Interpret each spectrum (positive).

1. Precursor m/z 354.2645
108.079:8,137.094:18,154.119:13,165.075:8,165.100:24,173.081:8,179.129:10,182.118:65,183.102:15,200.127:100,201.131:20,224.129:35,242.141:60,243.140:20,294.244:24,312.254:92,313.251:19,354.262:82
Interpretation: Composition C20H36NO4+; not identified further. Observed at 4.2 min.
Annotated peaks: m/z 173.081 C8H13O4+ (loss of C12H23N); m/z 179.129 C11H17NO+•; m/z 182.118 C10H16NO2+ (loss of C10H20O2); m/z 183.102 C10H15O3+ (loss of C10H21NO); m/z 200.127 C10H18NO3+ (loss of C10H18O); m/z 224.129 C12H18NO3+ (loss of C8H18O); m/z 294.244 C18H32NO2+ (loss of C2H4O2); m/z 312.254 C18H34NO3+ (loss of C2H2O); m/z 354.262 precursor

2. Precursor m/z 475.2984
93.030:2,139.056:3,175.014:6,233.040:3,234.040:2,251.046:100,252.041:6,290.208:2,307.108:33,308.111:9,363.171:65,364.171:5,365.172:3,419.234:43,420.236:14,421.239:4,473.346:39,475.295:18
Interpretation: Ion C28H44O4P+, likely [M+H]+ of C28H43O4P; structure open. Observed at 4.7 min.
Candidates for C28H43O4P [M+H]+, with the chance of each: bis(2,4-ditert-butylphenyl) hydrogen phosphate, CC(C)(C)c1ccc(OP(=O)(O)Oc2ccc(C(C)(C)C)cc2C(C)(C)C)c(C(C)(C)C)c1: 43%; other: 57%
Annotated peaks: m/z 251.046 C12H12O4P+; m/z 307.108 C16H20O4P+ (loss of C12H24); m/z 363.171 C20H28O4P+ (loss of C8H16); m/z 419.234 C24H36O4P+ (loss of C4H8); m/z 475.295 precursor

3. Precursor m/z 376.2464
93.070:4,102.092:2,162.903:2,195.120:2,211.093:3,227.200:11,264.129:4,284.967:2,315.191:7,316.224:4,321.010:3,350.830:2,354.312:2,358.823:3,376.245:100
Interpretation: Composition C20H35NNaO4+; not identified further. Another ion of the same compound would help confirm this. Observed at 5.0 min.
Annotated peaks: m/z 93.070 C7H9+; m/z 102.092 C5H12NO+; m/z 211.093 C9H16NaO4+ (loss of C11H19N); m/z 227.200 C14H27O2+ (loss of C6H8NNaO2); m/z 315.191 C18H28NaO3+ (loss of C2H7NO); m/z 316.224 C18H31NNaO2+ (loss of C2H4O2); m/z 376.245 precursor

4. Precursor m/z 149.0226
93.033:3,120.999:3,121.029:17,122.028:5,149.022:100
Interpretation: Composition C8H5O3+; not identified further. Observed at 7.3 min.
Annotated peaks: m/z 93.033 C6H5O+ (loss of C2O2); m/z 121.029 C7H5O2+ (loss of CO); m/z 149.022 precursor

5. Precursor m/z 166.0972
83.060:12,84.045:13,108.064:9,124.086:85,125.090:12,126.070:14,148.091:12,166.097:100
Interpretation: Ion C8H12N3O+, likely [M+H]+ of C8H11N3O; structure open. Observed at 8.5 min.
Candidates for C8H11N3O [M+H]+, with the chance of each: N-(4,6-dimethylpyrimidin-2-yl)acetamide, CC(=O)Nc1nc(C)cc(C)n1: 5%; N-(2,5-dimethylpyrimidin-4-yl)acetamide, CC(=O)Nc1nc(C)ncc1C (in silico): 5%; other: 90%
Annotated peaks: m/z 83.060 C4H7N2+ (loss of C4H5NO); m/z 84.045 C4H6NO+ (loss of C4H6N2); m/z 124.086 C6H10N3+ (loss of C2H2O); m/z 166.097 precursor

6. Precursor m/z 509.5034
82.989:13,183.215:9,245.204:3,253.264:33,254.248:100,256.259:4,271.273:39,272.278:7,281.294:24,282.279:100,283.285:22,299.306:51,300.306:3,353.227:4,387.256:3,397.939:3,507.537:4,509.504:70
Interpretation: Ion C32H65N2O2+, likely [M+H]+ of C32H64N2O2; structure open. Observed at 8.6 min.
Candidates for C32H64N2O2 [M+H]+, with the chance of each: N-[2-(tetradecanoylamino)ethyl]hexadecanamide, CCCCCCCCCCCCCCCC(=O)NCCNC(=O)CCCCCCCCCCCCC: 50%; other: 50%
Annotated peaks: m/z 253.264 C16H33N2+; m/z 254.248 C16H32NO+; m/z 271.273 C16H35N2O+; m/z 281.294 C18H37N2+; m/z 282.279 C18H36NO+; m/z 299.306 C18H39N2O+; m/z 509.504 precursor

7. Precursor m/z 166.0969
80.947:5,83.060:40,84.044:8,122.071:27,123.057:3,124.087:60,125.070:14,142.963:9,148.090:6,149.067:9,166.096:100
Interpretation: Ion C8H12N3O+, likely [M+H]+ of C8H11N3O; structure open. Observed at 9.0 min.
Candidates for C8H11N3O [M+H]+, with the chance of each: N-(2,5-dimethylpyrimidin-4-yl)acetamide, CC(=O)Nc1nc(C)ncc1C (in silico): 7%; CC(=O)Nc1cnc(C)nc1C (in silico): 4%; other: 89%
Annotated peaks: m/z 83.060 C4H7N2+ (loss of C4H5NO); m/z 84.044 C4H6NO+ (loss of C4H6N2); m/z 122.071 C6H8N3+ (loss of C2H4O); m/z 124.087 C6H10N3+ (loss of C2H2O); m/z 125.070 C6H9N2O+ (loss of C2H3N); m/z 166.096 precursor

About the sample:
Acquired on: maXis
Study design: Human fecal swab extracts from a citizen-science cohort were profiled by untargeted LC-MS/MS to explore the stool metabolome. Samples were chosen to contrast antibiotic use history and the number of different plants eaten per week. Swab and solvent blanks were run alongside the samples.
Sample metadata: run type: blank
Data set: AMG 500 09202016
